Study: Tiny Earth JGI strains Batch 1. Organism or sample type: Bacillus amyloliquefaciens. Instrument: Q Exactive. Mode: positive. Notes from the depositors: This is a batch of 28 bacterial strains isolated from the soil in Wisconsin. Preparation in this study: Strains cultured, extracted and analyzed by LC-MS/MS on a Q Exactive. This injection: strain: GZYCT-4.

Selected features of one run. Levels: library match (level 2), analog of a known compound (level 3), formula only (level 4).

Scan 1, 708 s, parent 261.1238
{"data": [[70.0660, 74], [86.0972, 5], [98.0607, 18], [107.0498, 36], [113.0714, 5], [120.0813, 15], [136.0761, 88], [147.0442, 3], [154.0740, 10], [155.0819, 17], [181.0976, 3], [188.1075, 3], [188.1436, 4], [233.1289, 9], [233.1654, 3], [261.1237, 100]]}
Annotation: Level 2: cyclo(tyrosyl-prolyl) | C14H16N2O3 | [M+H]+ | O=C1C(Cc2ccc(O)cc2)N=C(O)C2CCCN12 A positional isomer or stereoisomer could give the same spectrum. Belongs to Organic acids and derivatives > Carboxylic acids and derivatives.
Fragment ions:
- 70.0660 C4H8N+ pyrrolinium (proline/pyrrolidine immonium)
- 98.0607 C5H8NO+ (loss of C9H9NO2)
- 107.0498 C7H7O+ hydroxybenzyl
- 113.0714 C5H9N2O+ (loss of C9H8O2)
- 136.0761 C8H10NO+ tyrosine immonium
- 147.0442 C9H7O2+ (loss of C5H10N2O)
- 154.0740 C7H10N2O2+•
- 155.0819 C7H11N2O2+ (*C1N=C(O)C2CCCN2C1=O)
- 188.1075 C12H14NO+ (loss of C2H3NO2)
- 233.1289 C13H17N2O2+ (loss of CO)
- 261.1237 C14H17N2O3+ (precursor)

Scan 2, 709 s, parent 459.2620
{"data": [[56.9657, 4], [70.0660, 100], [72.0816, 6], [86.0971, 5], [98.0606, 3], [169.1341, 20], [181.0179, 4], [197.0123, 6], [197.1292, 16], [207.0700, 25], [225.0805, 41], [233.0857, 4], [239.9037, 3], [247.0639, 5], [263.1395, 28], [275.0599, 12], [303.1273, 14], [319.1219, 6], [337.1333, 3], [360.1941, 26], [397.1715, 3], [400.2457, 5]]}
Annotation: Likely formula C24H34N4O5 ([M+H]+, ion C24H35N4O5+).
Structure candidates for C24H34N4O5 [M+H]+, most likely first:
- CC(C)C(N)C(=O)N1CCCC1C(=O)N1CCCC1C(=O)NC(Cc1ccccc1)C(=O)O (in silico): 15%
- other: 85%
Fragment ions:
- 70.0660 C4H8N+
- 72.0816 C4H10N+
- 86.0971 C5H12N+
- 169.1341 C9H17N2O+
- 197.1292 C10H17N2O2+
- 263.1395 C14H19N2O3+ (loss of C10H16N2O2)
- 360.1941 C19H26N3O4+ (loss of C5H9NO)

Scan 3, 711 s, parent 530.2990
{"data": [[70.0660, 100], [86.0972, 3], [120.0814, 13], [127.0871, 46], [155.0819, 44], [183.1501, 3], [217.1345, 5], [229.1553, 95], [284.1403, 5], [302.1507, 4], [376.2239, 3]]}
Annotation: Likely formula C27H39N5O6 ([M+H]+, ion C27H40N5O6+). Likely class: Polypeptides.
Structure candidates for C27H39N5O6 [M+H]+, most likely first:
- CCC(C)C(NC(=O)C1CCCN1C(=O)C(Cc1ccccc1)NC(=O)C1CCCN1C(=O)CN)C(=O)O: 49%
- CC(C)CC(NC(=O)C1CCCN1C(=O)C(Cc1ccccc1)NC(=O)C1CCCN1C(=O)CN)C(=O)O: 21%
- other: 30%
Fragment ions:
- 70.0660 C4H8N+
- 120.0814 C8H10N+
- 127.0871 C6H11N2O+
- 155.0819 C7H11N2O2+
- 217.1345 C13H17N2O+
- 229.1553 C11H21N2O3+
- 284.1403 C16H18N3O2+
- 302.1507 C16H20N3O3+

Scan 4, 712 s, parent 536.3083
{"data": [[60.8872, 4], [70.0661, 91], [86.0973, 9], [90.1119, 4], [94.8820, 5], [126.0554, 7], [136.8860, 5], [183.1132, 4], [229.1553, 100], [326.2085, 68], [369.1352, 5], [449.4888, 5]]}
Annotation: Likely formula C26H41N5O7 ([M+H]+, ion C26H42N5O7+). Likely class: Polypeptides.
Structure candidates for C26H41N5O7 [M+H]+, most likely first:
- CC(C)CC(NC(=O)C1CCCN1C(=O)C1CCCN1C(=O)C(NC(=O)C1CCC(=O)N1)C(C)C)C(=O)O (in silico): 8%
- CCC(C)C(NC(=O)C1CCCN1C(=O)C1CCCN1C(=O)C(NC(=O)C1CCC(=O)N1)C(C)C)C(=O)O (in silico): 5%
- other: 87%
Fragment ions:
- 70.0661 C4H8N+
- 86.0973 C5H12N+
- 126.0554 C6H8NO2+
- 183.1132 C9H15N2O2+
- 229.1553 C11H21N2O3+
- 326.2085 C16H28N3O4+

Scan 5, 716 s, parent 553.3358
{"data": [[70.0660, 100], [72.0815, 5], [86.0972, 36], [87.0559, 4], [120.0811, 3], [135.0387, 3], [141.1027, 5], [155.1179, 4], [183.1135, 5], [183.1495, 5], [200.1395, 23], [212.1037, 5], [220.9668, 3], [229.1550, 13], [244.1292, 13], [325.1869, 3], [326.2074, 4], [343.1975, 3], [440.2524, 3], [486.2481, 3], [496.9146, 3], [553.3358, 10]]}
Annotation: Likely formula C26H44N6O7 ([M+H]+, ion C26H45N6O7+). Likely class: Polypeptides.
Fragment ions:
- 70.0660 C4H8N+
- 72.0815 C4H10N+
- 86.0972 C5H12N+
- 87.0559 C3H7N2O+
- 141.1027 C7H13N2O+
- 155.1179 C8H15N2O+
- 183.1135 C9H15N2O2+
- 183.1495 C10H19N2O+
- 200.1395 C9H18N3O2+
- 212.1037 C9H14N3O3+
- 229.1550 C11H21N2O3+
- 244.1292 C8H16N6O3+•
- 553.3358 C26H45N6O7+ (precursor)

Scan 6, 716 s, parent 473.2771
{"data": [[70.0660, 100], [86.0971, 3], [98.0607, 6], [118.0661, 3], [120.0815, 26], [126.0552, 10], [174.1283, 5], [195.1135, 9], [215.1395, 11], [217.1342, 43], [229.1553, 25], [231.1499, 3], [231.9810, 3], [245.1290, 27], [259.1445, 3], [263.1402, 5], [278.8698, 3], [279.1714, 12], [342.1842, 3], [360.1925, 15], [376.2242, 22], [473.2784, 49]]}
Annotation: Likely formula C25H36N4O5 ([M+H]+, ion C25H37N4O5+). Likely class: Polypeptides.
Structure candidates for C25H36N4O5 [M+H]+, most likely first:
- CC(C)CC(NC(=O)C(Cc1ccccc1)NC(=O)C1CCCN1C(=O)C1CCCN1)C(=O)O (in silico): 16%
- CCC(C)C(NC(=O)C(Cc1ccccc1)NC(=O)C1CCCN1C(=O)C1CCCN1)C(=O)O (in silico): 7%
- other: 77%
Fragment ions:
- 70.0660 C4H8N+
- 98.0607 C5H8NO+
- 120.0815 C8H10N+
- 126.0552 C6H8NO2+
- 174.1283 C12H16N+
- 195.1135 C10H15N2O2+
- 215.1395 C10H19N2O3+
- 217.1342 C13H17N2O+
- 229.1553 C11H21N2O3+
- 245.1290 C14H17N2O2+
- 263.1402 C14H19N2O3+
- 279.1714 C15H23N2O3+ (loss of C10H14N2O2)
- 360.1925 C19H26N3O4+ (loss of C6H11NO)
- 376.2242 C20H30N3O4+ (loss of C5H7NO)
- 473.2784 C25H37N4O5+ (precursor)

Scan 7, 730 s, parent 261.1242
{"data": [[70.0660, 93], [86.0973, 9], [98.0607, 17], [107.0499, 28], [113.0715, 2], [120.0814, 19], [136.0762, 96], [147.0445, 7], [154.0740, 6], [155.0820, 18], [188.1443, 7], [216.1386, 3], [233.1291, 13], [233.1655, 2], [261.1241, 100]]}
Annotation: [M+H]+ of cyclo(tyrosyl-prolyl) (C14H16N2O3); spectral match. O=C1C(Cc2ccc(O)cc2)N=C(O)C2CCCN12 A positional isomer or stereoisomer could give the same spectrum. (Organic acids and derivatives > Carboxylic acids and derivatives).
Fragment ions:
- 70.0660 C4H8N+ pyrrolinium (proline/pyrrolidine immonium)
- 98.0607 C5H8NO+ (loss of C9H9NO2)
- 107.0499 C7H7O+ hydroxybenzyl
- 113.0715 C5H9N2O+ (loss of C9H8O2)
- 136.0762 C8H10NO+ tyrosine immonium
- 147.0445 C9H7O2+ (loss of C5H10N2O)
- 155.0820 C7H11N2O2+ (*C1N=C(O)C2CCCN2C1=O)
- 233.1291 C13H17N2O2+ (loss of CO)
- 261.1241 C14H17N2O3+ (precursor)

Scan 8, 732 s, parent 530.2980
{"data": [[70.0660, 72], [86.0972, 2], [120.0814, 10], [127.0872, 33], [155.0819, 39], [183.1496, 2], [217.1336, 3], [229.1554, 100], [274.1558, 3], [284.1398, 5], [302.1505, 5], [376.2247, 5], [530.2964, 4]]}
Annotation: Likely formula C27H39N5O6 ([M+H]+, ion C27H40N5O6+). Likely class: Polypeptides.
Structure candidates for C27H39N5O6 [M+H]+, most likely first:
- CCC(C)C(NC(=O)C1CCCN1C(=O)C(Cc1ccccc1)NC(=O)C1CCCN1C(=O)CN)C(=O)O: 49%
- CC(C)CC(NC(=O)C1CCCN1C(=O)C(Cc1ccccc1)NC(=O)C1CCCN1C(=O)CN)C(=O)O: 21%
- other: 30%
Fragment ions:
- 70.0660 C4H8N+
- 120.0814 C8H10N+
- 127.0872 C6H11N2O+
- 155.0819 C7H11N2O2+
- 229.1554 C11H21N2O3+
- 284.1398 C16H18N3O2+
- 302.1505 C16H20N3O3+
- 376.2247 C20H30N3O4+ (loss of C7H10N2O2)
- 530.2964 C27H40N5O6+ (precursor)

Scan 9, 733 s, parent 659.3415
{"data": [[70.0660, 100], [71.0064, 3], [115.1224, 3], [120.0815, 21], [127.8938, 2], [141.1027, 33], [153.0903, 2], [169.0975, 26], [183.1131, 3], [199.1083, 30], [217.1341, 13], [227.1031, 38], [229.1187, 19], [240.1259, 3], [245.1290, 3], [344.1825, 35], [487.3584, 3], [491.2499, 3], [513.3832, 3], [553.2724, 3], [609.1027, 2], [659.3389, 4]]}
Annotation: Likely formula C32H46N6O9 ([M+H]+, ion C32H47N6O9+).
Structure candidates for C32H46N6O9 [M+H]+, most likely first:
- CC(N)C(=O)N1CCCC1C(=O)NC(Cc1ccccc1)C(=O)N1CCCC1C(=O)NC(CCC(=O)O)C(=O)NC(C(=O)O)C(C)C (in silico): 24%
- other: 76%
Fragment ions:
- 70.0660 C4H8N+
- 120.0815 C8H10N+
- 141.1027 C7H13N2O+
- 169.0975 C8H13N2O2+
- 199.1083 C9H15N2O3+
- 217.1341 C13H17N2O+
- 227.1031 C10H15N2O4+
- 229.1187 C10H17N2O4+
- 344.1825 C15H26N3O6+
- 659.3389 C32H47N6O9+ (precursor)

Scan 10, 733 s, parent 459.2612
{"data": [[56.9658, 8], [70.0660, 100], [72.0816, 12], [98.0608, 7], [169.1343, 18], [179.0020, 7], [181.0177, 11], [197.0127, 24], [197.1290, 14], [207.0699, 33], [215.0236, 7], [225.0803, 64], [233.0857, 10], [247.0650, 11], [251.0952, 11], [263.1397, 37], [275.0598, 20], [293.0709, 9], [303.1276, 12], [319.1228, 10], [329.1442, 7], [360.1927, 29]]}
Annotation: Likely formula C24H34N4O5 ([M+H]+, ion C24H35N4O5+).
Structure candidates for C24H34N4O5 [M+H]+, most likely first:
- CC(C)C(N)C(=O)N1CCCC1C(=O)N1CCCC1C(=O)NC(Cc1ccccc1)C(=O)O (in silico): 15%
- other: 85%
Fragment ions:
- 70.0660 C4H8N+
- 72.0816 C4H10N+
- 98.0608 C5H8NO+
- 169.1343 C9H17N2O+
- 197.1290 C10H17N2O2+
- 225.0803 C14H11NO2+•
- 251.0952 C16H13NO2+•
- 263.1397 C14H19N2O3+ (loss of C10H16N2O2)
- 360.1927 C19H26N3O4+ (loss of C5H9NO)

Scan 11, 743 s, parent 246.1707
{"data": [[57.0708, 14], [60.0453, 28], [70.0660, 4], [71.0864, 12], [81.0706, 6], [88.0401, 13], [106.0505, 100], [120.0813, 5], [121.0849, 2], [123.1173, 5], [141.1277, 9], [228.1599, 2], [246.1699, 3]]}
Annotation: The ion is C12H24NO4+. Likely class: Carboxylic acids and derivatives.
Fragment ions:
- 57.0708 C4H9+ (loss of C8H15NO4)
- 60.0453 C2H6NO+ (loss of C10H18O3)
- 70.0660 C4H8N+ (loss of C8H16O4)
- 71.0864 C5H11+ (loss of C7H13NO4)
- 81.0706 C6H9+ (loss of C6H15NO4)
- 88.0401 C3H6NO2+ (loss of C9H18O2)
- 106.0505 C3H8NO3+ (loss of C9H16O)
- 120.0813 C8H10N+ (loss of C4H14O4)
- 123.1173 C9H15+ (loss of C3H9NO4)
- 141.1277 C9H17O+ (loss of C3H7NO3)
- 246.1699 C12H24NO4+ (precursor)

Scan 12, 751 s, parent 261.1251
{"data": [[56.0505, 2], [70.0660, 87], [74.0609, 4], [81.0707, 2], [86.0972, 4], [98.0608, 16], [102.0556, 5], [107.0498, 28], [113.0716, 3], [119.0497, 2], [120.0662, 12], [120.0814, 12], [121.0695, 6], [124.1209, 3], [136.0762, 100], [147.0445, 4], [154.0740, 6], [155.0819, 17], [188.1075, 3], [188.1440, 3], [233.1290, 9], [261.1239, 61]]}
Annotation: Putatively cyclo(tyrosyl-prolyl) (C14H16N2O3, [M+H]+): O=C1C(Cc2ccc(O)cc2)N=C(O)C2CCCN12 Isomers are not excluded. (Organic acids and derivatives > Carboxylic acids and derivatives).
Fragment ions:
- 70.0660 C4H8N+ pyrrolinium (proline/pyrrolidine immonium)
- 98.0608 C5H8NO+ (loss of C9H9NO2)
- 107.0498 C7H7O+ hydroxybenzyl
- 113.0716 C5H9N2O+ (loss of C9H8O2)
- 119.0497 C8H7O+ (loss of C6H10N2O2)
- 136.0762 C8H10NO+ tyrosine immonium
- 147.0445 C9H7O2+ (loss of C5H10N2O)
- 155.0819 C7H11N2O2+ (*C1N=C(O)C2CCCN2C1=O)
- 188.1075 C12H14NO+ (loss of C2H3NO2)
- 233.1290 C13H17N2O2+ (loss of CO)
- 261.1239 C14H17N2O3+ (precursor)

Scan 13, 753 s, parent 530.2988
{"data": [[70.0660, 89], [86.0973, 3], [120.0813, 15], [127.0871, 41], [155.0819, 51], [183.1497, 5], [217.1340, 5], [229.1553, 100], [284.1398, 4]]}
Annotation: The ion is C27H40N5O6+. Likely class: Polypeptides.
Fragment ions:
- 70.0660 C4H8N+
- 120.0813 C8H10N+
- 127.0871 C6H11N2O+
- 155.0819 C7H11N2O2+
- 183.1497 C10H19N2O+
- 217.1340 C13H17N2O+
- 229.1553 C11H21N2O3+
- 284.1398 C16H18N3O2+

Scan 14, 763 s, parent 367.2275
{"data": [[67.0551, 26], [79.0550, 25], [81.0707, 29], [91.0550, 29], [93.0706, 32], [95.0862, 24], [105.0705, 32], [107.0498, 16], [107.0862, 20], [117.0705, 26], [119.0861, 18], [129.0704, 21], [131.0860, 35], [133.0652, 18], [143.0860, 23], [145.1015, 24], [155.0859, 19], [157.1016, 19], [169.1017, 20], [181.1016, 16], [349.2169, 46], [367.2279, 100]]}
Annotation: The ion is C24H31O3+.
Fragment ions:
- 67.0551 C5H7+
- 79.0550 C6H7+
- 81.0707 C6H9+
- 91.0550 C7H7+
- 93.0706 C7H9+
- 95.0862 C7H11+
- 105.0705 C8H9+
- 107.0498 C7H7O+
- 107.0862 C8H11+
- 117.0705 C9H9+
- 119.0861 C9H11+
- 129.0704 C10H9+
- 131.0860 C10H11+
- 133.0652 C9H9O+
- 143.0860 C11H11+
- 145.1015 C11H13+
- 155.0859 C12H11+
- 157.1016 C12H13+
- 169.1017 C13H13+ (loss of C11H18O3)
- 181.1016 C14H13+ (loss of C10H18O3)
- 349.2169 C24H29O2+ (loss of H2O)
- 367.2279 C24H31O3+ (precursor)

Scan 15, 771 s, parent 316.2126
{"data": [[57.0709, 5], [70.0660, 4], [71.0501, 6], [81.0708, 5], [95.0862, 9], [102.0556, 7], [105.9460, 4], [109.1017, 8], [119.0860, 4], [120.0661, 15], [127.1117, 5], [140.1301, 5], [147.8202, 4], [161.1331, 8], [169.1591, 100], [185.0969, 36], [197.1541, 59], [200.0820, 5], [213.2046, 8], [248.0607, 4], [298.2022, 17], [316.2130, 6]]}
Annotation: Likely formula C16H29NO5 ([M+H]+, ion C16H30NO5+).
Fragment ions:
- 57.0709 C4H9+
- 70.0660 C4H8N+
- 71.0501 C4H7O+
- 81.0708 C6H9+
- 95.0862 C7H11+
- 102.0556 C4H8NO2+
- 109.1017 C8H13+
- 120.0661 C4H10NO3+ (loss of C12H20O2)
- 127.1117 C8H15O+ (loss of C8H15NO4)
- 161.1331 C12H17+ (loss of C4H13NO5)
- 169.1591 C11H21O+ (loss of C5H9NO4)
- 185.0969 C13H13O+ (loss of C3H17NO4)
- 197.1541 C12H21O2+ (loss of C4H9NO3)
- 298.2022 C16H28NO4+ (loss of H2O)
- 316.2130 C16H30NO5+ (precursor)

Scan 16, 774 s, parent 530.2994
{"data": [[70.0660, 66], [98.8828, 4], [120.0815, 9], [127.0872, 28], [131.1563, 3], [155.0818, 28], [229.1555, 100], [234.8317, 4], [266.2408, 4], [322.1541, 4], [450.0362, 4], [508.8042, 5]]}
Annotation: Likely formula C27H39N5O6 ([M+H]+, ion C27H40N5O6+). Likely class: Polypeptides.
Structure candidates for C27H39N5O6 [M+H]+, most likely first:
- CCC(C)C(NC(=O)C1CCCN1C(=O)C(Cc1ccccc1)NC(=O)C1CCCN1C(=O)CN)C(=O)O: 49%
- CC(C)CC(NC(=O)C1CCCN1C(=O)C(Cc1ccccc1)NC(=O)C1CCCN1C(=O)CN)C(=O)O: 21%
- other: 30%
Fragment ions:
- 70.0660 C4H8N+
- 120.0815 C8H10N+
- 127.0872 C6H11N2O+
- 155.0818 C7H11N2O2+
- 229.1555 C11H21N2O3+

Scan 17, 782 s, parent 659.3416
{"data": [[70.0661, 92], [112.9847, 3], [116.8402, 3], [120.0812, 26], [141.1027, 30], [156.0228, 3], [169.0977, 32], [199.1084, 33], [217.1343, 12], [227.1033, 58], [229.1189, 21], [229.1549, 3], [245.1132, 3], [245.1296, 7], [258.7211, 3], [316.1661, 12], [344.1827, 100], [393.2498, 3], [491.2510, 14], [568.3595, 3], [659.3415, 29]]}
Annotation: Likely formula C32H46N6O9 ([M+H]+, ion C32H47N6O9+). Likely class: Carboxylic acids and derivatives.
Structure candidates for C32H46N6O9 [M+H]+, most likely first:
- CC(N)C(=O)N1CCCC1C(=O)NC(Cc1ccccc1)C(=O)N1CCCC1C(=O)NC(CCC(=O)O)C(=O)NC(C(=O)O)C(C)C (in silico): 24%
- other: 76%
Fragment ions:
- 70.0661 C4H8N+
- 120.0812 C8H10N+
- 141.1027 C7H13N2O+
- 169.0977 C8H13N2O2+
- 199.1084 C9H15N2O3+
- 217.1343 C13H17N2O+
- 227.1033 C10H15N2O4+
- 229.1189 C10H17N2O4+
- 245.1296 C14H17N2O2+
- 316.1661 C17H22N3O3+
- 344.1827 C15H26N3O6+
- 491.2510 C24H35N4O7+ (loss of C8H12N2O2)
- 659.3415 C32H47N6O9+ (precursor)

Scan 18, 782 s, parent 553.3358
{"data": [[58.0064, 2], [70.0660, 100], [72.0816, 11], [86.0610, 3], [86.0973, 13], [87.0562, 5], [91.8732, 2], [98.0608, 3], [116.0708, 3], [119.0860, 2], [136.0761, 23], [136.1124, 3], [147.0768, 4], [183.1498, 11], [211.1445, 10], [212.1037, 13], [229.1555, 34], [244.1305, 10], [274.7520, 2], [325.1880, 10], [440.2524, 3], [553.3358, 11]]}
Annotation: Likely formula C26H44N6O7 ([M+H]+, ion C26H45N6O7+).
Fragment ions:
- 70.0660 C4H8N+
- 72.0816 C4H10N+
- 86.0973 C5H12N+
- 87.0562 C3H7N2O+
- 136.0761 C8H10NO+
- 183.1498 C10H19N2O+
- 211.1445 C11H19N2O2+
- 212.1037 C9H14N3O3+
- 229.1555 C11H21N2O3+
- 244.1305 C10H18N3O4+
- 325.1880 C15H25N4O4+
- 553.3358 C26H45N6O7+ (precursor)

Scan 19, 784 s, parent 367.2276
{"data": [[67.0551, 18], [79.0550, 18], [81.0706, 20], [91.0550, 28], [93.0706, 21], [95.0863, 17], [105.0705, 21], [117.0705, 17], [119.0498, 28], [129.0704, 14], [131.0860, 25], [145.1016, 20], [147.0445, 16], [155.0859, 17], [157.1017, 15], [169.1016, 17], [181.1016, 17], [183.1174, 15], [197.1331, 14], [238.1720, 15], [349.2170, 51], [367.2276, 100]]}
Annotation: The ion is C24H31O3+.
Fragment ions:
- 67.0551 C5H7+
- 79.0550 C6H7+
- 81.0706 C6H9+
- 91.0550 C7H7+
- 93.0706 C7H9+
- 95.0863 C7H11+
- 105.0705 C8H9+
- 117.0705 C9H9+
- 119.0498 C8H7O+
- 129.0704 C10H9+
- 131.0860 C10H11+
- 145.1016 C11H13+
- 147.0445 C9H7O2+
- 155.0859 C12H11+
- 157.1017 C12H13+
- 169.1016 C13H13+ (loss of C11H18O3)
- 181.1016 C14H13+ (loss of C10H18O3)
- 183.1174 C14H15+ (loss of C10H16O3)
- 197.1331 C15H17+ (loss of C9H14O3)
- 238.1720 C18H22+•
- 349.2170 C24H29O2+ (loss of H2O)
- 367.2276 C24H31O3+ (precursor)

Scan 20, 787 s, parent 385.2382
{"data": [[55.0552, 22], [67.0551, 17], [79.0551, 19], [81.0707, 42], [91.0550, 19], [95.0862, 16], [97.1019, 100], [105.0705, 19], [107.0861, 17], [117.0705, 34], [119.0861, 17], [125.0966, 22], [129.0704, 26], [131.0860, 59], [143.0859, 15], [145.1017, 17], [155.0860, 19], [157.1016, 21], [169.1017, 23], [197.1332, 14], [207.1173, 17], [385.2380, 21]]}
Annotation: The ion is C24H33O4+.
Fragment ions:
- 55.0552 C4H7+
- 67.0551 C5H7+
- 79.0551 C6H7+
- 81.0707 C6H9+
- 91.0550 C7H7+
- 95.0862 C7H11+
- 97.1019 C7H13+
- 105.0705 C8H9+
- 107.0861 C8H11+
- 117.0705 C9H9+
- 119.0861 C9H11+
- 125.0966 C8H13O+
- 129.0704 C10H9+
- 131.0860 C10H11+
- 143.0859 C11H11+
- 145.1017 C11H13+
- 155.0860 C12H11+
- 157.1016 C12H13+
- 169.1017 C13H13+
- 197.1332 C15H17+ (loss of C9H16O4)
- 207.1173 C16H15+ (loss of C8H18O4)
- 385.2380 C24H33O4+ (precursor)

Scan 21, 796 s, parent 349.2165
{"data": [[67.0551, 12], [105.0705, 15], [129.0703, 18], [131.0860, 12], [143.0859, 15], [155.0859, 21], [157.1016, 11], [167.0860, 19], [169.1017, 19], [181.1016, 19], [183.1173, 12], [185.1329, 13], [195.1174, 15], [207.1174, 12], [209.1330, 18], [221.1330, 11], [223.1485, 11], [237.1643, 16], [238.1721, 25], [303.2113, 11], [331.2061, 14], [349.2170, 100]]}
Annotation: The ion is C24H29O2+.
Fragment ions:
- 67.0551 C5H7+
- 105.0705 C8H9+
- 129.0703 C10H9+
- 131.0860 C10H11+
- 143.0859 C11H11+
- 155.0859 C12H11+ (loss of C12H18O2)
- 157.1016 C12H13+ (loss of C12H16O2)
- 167.0860 C13H11+ (loss of C11H18O2)
- 169.1017 C13H13+ (loss of C11H16O2)
- 181.1016 C14H13+ (loss of C10H16O2)
- 183.1173 C14H15+ (loss of C10H14O2)
- 185.1329 C14H17+ (loss of C10H12O2)
- 195.1174 C15H15+ (loss of C9H14O2)
- 207.1174 C16H15+ (loss of C8H14O2)
- 209.1330 C16H17+ (loss of C8H12O2)
- 221.1330 C17H17+ (loss of C7H12O2)
- 223.1485 C17H19+ (loss of C7H10O2)
- 237.1643 C18H21+ (loss of C6H8O2)
- 238.1721 C18H22+•
- 303.2113 C23H27+ (loss of CH2O2)
- 331.2061 C24H27O+ (loss of H2O)
- 349.2170 C24H29O2+ (precursor)

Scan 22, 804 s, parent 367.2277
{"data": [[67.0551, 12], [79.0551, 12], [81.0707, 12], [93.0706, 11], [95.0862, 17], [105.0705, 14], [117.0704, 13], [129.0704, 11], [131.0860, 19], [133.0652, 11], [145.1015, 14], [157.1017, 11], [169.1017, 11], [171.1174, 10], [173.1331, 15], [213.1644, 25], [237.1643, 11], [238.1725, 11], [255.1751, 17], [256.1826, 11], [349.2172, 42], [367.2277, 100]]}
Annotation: The ion is C24H31O3+.
Fragment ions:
- 67.0551 C5H7+
- 79.0551 C6H7+
- 81.0707 C6H9+
- 93.0706 C7H9+
- 95.0862 C7H11+
- 105.0705 C8H9+
- 117.0704 C9H9+
- 129.0704 C10H9+
- 131.0860 C10H11+
- 133.0652 C9H9O+
- 145.1015 C11H13+
- 157.1017 C12H13+
- 169.1017 C13H13+ (loss of C11H18O3)
- 171.1174 C13H15+ (loss of C11H16O3)
- 173.1331 C13H17+ (loss of C11H14O3)
- 213.1644 C16H21+ (loss of C8H10O3)
- 237.1643 C18H21+ (loss of C6H10O3)
- 238.1725 C18H22+•
- 255.1751 C18H23O+ (loss of C6H8O2)
- 256.1826 C18H24O+•
- 349.2172 C24H29O2+ (loss of H2O)
- 367.2277 C24H31O3+ (precursor)

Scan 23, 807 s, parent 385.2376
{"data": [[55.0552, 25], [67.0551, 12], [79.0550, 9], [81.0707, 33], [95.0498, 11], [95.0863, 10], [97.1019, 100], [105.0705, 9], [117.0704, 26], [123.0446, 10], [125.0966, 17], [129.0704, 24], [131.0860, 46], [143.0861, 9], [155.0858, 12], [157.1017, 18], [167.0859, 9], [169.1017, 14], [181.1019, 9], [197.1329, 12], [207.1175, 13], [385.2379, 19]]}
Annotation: The ion is C24H33O4+.
Fragment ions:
- 55.0552 C4H7+
- 67.0551 C5H7+
- 79.0550 C6H7+
- 81.0707 C6H9+
- 95.0498 C6H7O+
- 95.0863 C7H11+
- 97.1019 C7H13+
- 105.0705 C8H9+
- 117.0704 C9H9+
- 123.0446 C7H7O2+
- 125.0966 C8H13O+
- 129.0704 C10H9+
- 131.0860 C10H11+
- 143.0861 C11H11+
- 155.0858 C12H11+
- 157.1017 C12H13+
- 167.0859 C13H11+
- 169.1017 C13H13+
- 181.1019 C14H13+
- 197.1329 C15H17+ (loss of C9H16O4)
- 207.1175 C16H15+ (loss of C8H18O4)
- 385.2379 C24H33O4+ (precursor)

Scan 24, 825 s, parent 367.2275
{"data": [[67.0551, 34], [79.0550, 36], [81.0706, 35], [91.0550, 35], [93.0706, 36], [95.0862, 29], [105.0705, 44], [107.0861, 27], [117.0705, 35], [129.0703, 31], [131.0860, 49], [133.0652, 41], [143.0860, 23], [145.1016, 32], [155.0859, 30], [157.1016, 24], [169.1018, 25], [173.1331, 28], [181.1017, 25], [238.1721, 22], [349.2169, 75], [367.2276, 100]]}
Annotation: The ion is C24H31O3+.
Fragment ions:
- 67.0551 C5H7+
- 79.0550 C6H7+
- 81.0706 C6H9+
- 91.0550 C7H7+
- 93.0706 C7H9+
- 95.0862 C7H11+
- 105.0705 C8H9+
- 107.0861 C8H11+
- 117.0705 C9H9+
- 129.0703 C10H9+
- 131.0860 C10H11+
- 133.0652 C9H9O+
- 143.0860 C11H11+
- 145.1016 C11H13+
- 155.0859 C12H11+
- 157.1016 C12H13+
- 169.1018 C13H13+ (loss of C11H18O3)
- 173.1331 C13H17+ (loss of C11H14O3)
- 181.1017 C14H13+ (loss of C10H18O3)
- 238.1721 C18H22+•
- 349.2169 C24H29O2+ (loss of H2O)
- 367.2276 C24H31O3+ (precursor)

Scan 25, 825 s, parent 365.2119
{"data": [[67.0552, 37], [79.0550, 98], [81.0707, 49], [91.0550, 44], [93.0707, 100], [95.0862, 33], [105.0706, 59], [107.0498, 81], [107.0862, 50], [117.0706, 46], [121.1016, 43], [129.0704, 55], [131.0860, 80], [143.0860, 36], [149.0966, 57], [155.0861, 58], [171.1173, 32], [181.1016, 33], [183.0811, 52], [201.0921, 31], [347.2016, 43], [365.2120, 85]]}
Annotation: The ion is C24H29O3+.
Fragment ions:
- 67.0552 C5H7+
- 79.0550 C6H7+
- 81.0707 C6H9+
- 91.0550 C7H7+
- 93.0707 C7H9+
- 95.0862 C7H11+
- 105.0706 C8H9+
- 107.0498 C7H7O+
- 107.0862 C8H11+
- 117.0706 C9H9+
- 121.1016 C9H13+
- 129.0704 C10H9+
- 131.0860 C10H11+
- 143.0860 C11H11+
- 149.0966 C10H13O+
- 155.0861 C12H11+
- 171.1173 C13H15+ (loss of C11H14O3)
- 181.1016 C14H13+ (loss of C10H16O3)
- 183.0811 C13H11O+ (loss of C11H18O2)
- 201.0921 C13H13O2+ (loss of C11H16O)
- 347.2016 C24H27O2+ (loss of H2O)
- 365.2120 C24H29O3+ (precursor)
